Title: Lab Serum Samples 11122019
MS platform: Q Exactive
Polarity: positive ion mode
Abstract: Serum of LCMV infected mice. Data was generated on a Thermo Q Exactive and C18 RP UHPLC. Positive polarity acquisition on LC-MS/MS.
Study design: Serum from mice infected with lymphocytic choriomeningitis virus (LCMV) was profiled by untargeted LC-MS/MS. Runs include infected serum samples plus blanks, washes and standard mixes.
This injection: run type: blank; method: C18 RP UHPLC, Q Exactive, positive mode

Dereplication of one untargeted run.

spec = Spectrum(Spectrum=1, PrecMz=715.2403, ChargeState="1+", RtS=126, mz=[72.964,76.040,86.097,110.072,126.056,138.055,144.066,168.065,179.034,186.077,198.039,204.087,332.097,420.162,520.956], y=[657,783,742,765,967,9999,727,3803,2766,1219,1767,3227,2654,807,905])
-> Ion formula C27H43N2O20+; adduct and structure open. Class: Organooxygen compounds. Confidence 0.98.
Fragment ions: m/z 76.040 C2H6NO2+; m/z 86.097 C5H12N+; m/z 126.056 C6H8NO2+; m/z 138.055 C7H8NO2+; m/z 144.066 C6H10NO3+; m/z 168.065 C8H10NO3+; m/z 179.034 C9H7O4+; m/z 186.077 C8H12NO4+; m/z 198.039 C8H8NO5+; m/z 204.087 C8H14NO5+

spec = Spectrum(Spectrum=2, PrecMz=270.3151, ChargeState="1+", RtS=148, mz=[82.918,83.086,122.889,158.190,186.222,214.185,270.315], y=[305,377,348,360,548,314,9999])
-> Ion formula C18H40N+; adduct and structure open. Class: Organonitrogen compounds. Confidence 0.97.
Fragment ions: m/z 83.086 C6H11+ (C12H29N lost); m/z 158.190 C10H24N+ (C8H16 lost); m/z 186.222 C12H28N+ (C6H12 lost); m/z 270.315 C18H40N+ (precursor)

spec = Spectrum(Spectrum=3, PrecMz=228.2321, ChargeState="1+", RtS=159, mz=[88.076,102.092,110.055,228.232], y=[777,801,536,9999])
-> C14H30NO+; most likely C14H29NO as [M+H]+. No structure assigned. Confidence 0.92.
Ranked candidates for C14H29NO [M+H]+: Tetradecanamide, CCCCCCCCCCCCCC(N)=O 41%; N-decylbutanamide, CCCCCCCCCCNC(=O)CCC 5%; CC(=O)NCCCCCCCCCC(C)C (in silico) 4%; something else 50%
Fragment ions: m/z 88.076 C4H10NO+ (C10H20 lost); m/z 102.092 C5H12NO+ (C9H18 lost); m/z 228.232 C14H30NO+ (precursor)

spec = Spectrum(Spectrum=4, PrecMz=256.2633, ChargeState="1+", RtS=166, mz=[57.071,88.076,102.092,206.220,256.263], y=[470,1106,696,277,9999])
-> C16H34NO+; most likely C16H33NO as [M+H]+. No structure assigned. Confidence 0.92.
Ranked candidates for C16H33NO [M+H]+: 4-Dodecylmorpholine, CCCCCCCCCCCCN1CCOCC1 30%; Palmitamide, CCCCCCCCCCCCCCCC(N)=O 18%; 4-(9,9-dimethyldecyl)morpholine, CC(C)(C)CCCCCCCCN1CCOCC1 6%; something else 46%
Fragment ions: m/z 57.071 C4H9+ (C12H25NO lost); m/z 88.076 C4H10NO+ (C12H24 lost); m/z 102.092 C5H12NO+ (C11H22 lost); m/z 256.263 C16H34NO+ (precursor)

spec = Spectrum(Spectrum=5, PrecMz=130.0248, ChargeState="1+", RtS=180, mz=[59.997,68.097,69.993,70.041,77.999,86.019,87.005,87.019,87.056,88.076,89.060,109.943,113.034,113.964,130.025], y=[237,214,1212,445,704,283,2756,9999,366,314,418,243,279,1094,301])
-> C3H4N3O3+; most likely C3H3N3O3 as [M+H]+. No structure assigned. Class: Triazines. Confidence 0.99.
Ranked candidates for C3H3N3O3 [M+H]+: Cyanuric acid, Oc1nc(O)nc(O)n1 26%; something else 74%
Fragment ions: m/z 69.993 C2NO2+ (CH4N2O lost); m/z 87.019 C2H3N2O2+ (HNCO lost); m/z 130.025 C3H4N3O3+ (precursor)

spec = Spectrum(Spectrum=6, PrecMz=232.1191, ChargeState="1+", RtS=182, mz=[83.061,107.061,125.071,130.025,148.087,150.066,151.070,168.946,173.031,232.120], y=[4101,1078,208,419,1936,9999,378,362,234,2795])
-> C11H14N5O+; most likely C11H13N5O as [M+H]+. No structure assigned. Confidence 0.82.
Fragment ions: m/z 83.061 C4H7N2+ (C7H7N3O lost); m/z 107.061 C6H7N2+ (C5H7N3O lost); m/z 148.087 C8H10N3+ (C3H4N2O lost); m/z 150.066 C7H8N3O+ (C4H6N2 lost); m/z 232.120 C11H14N5O+ (precursor)

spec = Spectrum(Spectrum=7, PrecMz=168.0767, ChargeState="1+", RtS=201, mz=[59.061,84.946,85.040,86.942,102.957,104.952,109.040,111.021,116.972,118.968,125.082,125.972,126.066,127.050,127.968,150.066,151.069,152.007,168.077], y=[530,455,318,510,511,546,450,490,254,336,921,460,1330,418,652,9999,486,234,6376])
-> C7H10N3O2+; most likely C7H9N3O2 as [M+H]+. No structure assigned. Confidence 0.94.
Ranked candidates for C7H9N3O2 [M+H]+: N-(6-methoxypyrimidin-4-yl)acetamide, COc1cc(NC(C)=O)ncn1 6%; CC(=O)c1c(N)nc(C)[nH]c1=O (in silico) 4%; N-(2-methyl-6-oxo-1H-pyrimidin-4-yl)acetamide, CC(=O)Nc1cc(=O)[nH]c(C)n1 (in silico) 3%; something else 87%
Fragment ions: m/z 59.061 C2H7N2+ (C5H3NO2 lost); m/z 109.040 C5H5N2O+ (C2H5NO lost); m/z 126.066 C5H8N3O+ (C2H2O lost); m/z 127.050 C5H7N2O2+ (C2H3N lost); m/z 150.066 C7H8N3O+ (H2O lost); m/z 168.077 C7H10N3O2+ (precursor)

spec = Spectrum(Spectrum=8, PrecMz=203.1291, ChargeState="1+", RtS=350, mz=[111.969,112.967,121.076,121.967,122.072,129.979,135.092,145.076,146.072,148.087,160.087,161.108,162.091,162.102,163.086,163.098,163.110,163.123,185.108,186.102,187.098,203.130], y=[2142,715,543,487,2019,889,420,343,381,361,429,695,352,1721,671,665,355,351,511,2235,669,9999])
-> Ion formula C11H15N4+; adduct and structure open. This ion alone may not settle the call. Confidence 0.97.
Fragment ions: m/z 121.076 C7H9N2+ (C4H6N2 lost); m/z 122.072 C6H8N3+ (C5H7N lost); m/z 135.092 C8H11N2+ (C3H4N2 lost); m/z 145.076 C9H9N2+ (C2H6N2 lost); m/z 146.072 C8H8N3+ (C3H7N lost); m/z 148.087 C8H10N3+ (C3H5N lost); m/z 160.087 C9H10N3+ (C2H5N lost); m/z 161.108 C10H13N2+ (CH2N2 lost); m/z 162.091 C8H10N4+•; m/z 162.102 C9H12N3+ (C2H3N lost); m/z 163.098 C8H11N4+ (C3H4 lost); m/z 163.110 C9H13N3+•; m/z 163.123 C10H15N2+ (CN2 lost); m/z 186.102 C11H12N3+ (NH3 lost); m/z 187.098 C10H11N4+ (CH4 lost); m/z 203.130 C11H15N4+ (precursor)

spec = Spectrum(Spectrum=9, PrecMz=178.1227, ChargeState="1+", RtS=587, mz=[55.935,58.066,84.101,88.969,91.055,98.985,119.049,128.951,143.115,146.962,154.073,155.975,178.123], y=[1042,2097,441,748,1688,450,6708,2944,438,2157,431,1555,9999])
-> Ion formula C11H16NO+; adduct and structure open. Confidence 1.00.
Ranked candidates for C11H16NO [M]+: (2-formylphenyl)methyl-trimethylazanium, C[N+](C)(C)Cc1ccccc1C=O 30%; trimethyl-(4-methylbenzoyl)azanium, Cc1ccc(C(=O)[N+](C)(C)C)cc1 17%; (4-formylphenyl)methyl-trimethylazanium, C[N+](C)(C)Cc1ccc(C=O)cc1 5%; trimethyl(phenacyl)azanium, C[N+](C)(C)CC(=O)c1ccccc1 5%; (3-formylphenyl)methyl-trimethylazanium, C[N+](C)(C)Cc1cccc(C=O)c1 4%; something else 39%
Fragment ions: m/z 58.066 C3H8N+ (C8H8O lost); m/z 91.055 C7H7+ (C4H9NO lost); m/z 119.049 C8H7O+ (C3H9N lost); m/z 178.123 C11H16NO+ (precursor)

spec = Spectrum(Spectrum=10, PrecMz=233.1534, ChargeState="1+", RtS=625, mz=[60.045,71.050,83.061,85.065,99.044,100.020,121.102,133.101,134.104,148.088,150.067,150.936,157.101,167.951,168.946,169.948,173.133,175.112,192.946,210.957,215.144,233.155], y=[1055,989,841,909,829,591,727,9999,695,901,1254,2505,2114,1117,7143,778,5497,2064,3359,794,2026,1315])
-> Ion formula C15H21O2+; adduct and structure open. Confidence 0.98.
Ranked candidates for C15H20O2 [M+H]+: 1-(2,4,6-trimethylphenyl)hexane-2,5-dione, CC(=O)CCC(=O)Cc1c(C)cc(C)cc1C 29%; something else 71%
Fragment ions: m/z 71.050 C4H7O+ (C11H14O lost); m/z 85.065 C5H9O+ (C10H12O lost); m/z 99.044 C5H7O2+ (C10H14 lost); m/z 121.102 C9H13+ (C6H8O2 lost); m/z 133.101 C10H13+ (C5H8O2 lost); m/z 157.101 C12H13+ (C3H8O2 lost); m/z 173.133 C13H17+ (C2H4O2 lost); m/z 175.112 C12H15O+ (C3H6O lost); m/z 215.144 C15H19O+ (H2O lost); m/z 233.155 C15H21O2+ (precursor)

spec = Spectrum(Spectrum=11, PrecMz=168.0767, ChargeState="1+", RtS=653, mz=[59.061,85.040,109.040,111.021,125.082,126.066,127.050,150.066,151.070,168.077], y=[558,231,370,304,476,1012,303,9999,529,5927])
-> C7H10N3O2+; most likely C7H9N3O2 as [M+H]+. No structure assigned. Confidence 0.95.
Ranked candidates for C7H9N3O2 [M+H]+: N-(6-methoxypyrimidin-4-yl)acetamide, COc1cc(NC(C)=O)ncn1 6%; CC(=O)c1c(N)nc(C)[nH]c1=O (in silico) 4%; N-(2-methyl-6-oxo-1H-pyrimidin-4-yl)acetamide, CC(=O)Nc1cc(=O)[nH]c(C)n1 (in silico) 3%; something else 87%
Fragment ions: m/z 59.061 C2H7N2+ (C5H3NO2 lost); m/z 126.066 C5H8N3O+ (C2H2O lost); m/z 150.066 C7H8N3O+ (H2O lost); m/z 168.077 C7H10N3O2+ (precursor)

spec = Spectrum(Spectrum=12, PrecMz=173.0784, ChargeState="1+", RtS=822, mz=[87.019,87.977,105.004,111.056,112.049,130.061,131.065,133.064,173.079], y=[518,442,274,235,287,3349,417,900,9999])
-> Unknown.

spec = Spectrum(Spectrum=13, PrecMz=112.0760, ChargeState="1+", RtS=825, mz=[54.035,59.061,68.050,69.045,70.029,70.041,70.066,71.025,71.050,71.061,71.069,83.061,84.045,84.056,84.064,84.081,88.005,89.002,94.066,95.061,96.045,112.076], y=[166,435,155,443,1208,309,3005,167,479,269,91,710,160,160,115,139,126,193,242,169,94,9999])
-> C6H10NO+; most likely C6H9NO as [M+H]+. No structure assigned. Confidence 0.94.
Ranked candidates for C6H9NO [M+H]+: N-Vinyl-2-pyrrolidone, C=CN1CCCC1=O 6%; 2-methyl-3,5-dihydro-2H-pyridin-4-one, CC1CC(=O)CC=N1 5%; Cc1nc(C)c(C)o1 4%; 4-[(E)-prop-1-enyl]azetidin-2-one, CC=CC1CC(=O)N1 3%; something else 82%
Fragment ions: m/z 54.035 C3H4N+ (C3H6O lost); m/z 68.050 C4H6N+ (C2H4O lost); m/z 70.029 C3H4NO+ (C3H6 lost); m/z 70.066 C4H8N+ (C2H2O lost); m/z 71.050 C4H7O+ (C2H3N lost); m/z 84.045 C4H6NO+ (C2H4 lost); m/z 84.081 C5H10N+ (CO lost); m/z 94.066 C6H8N+ (H2O lost); m/z 112.076 C6H10NO+ (precursor)
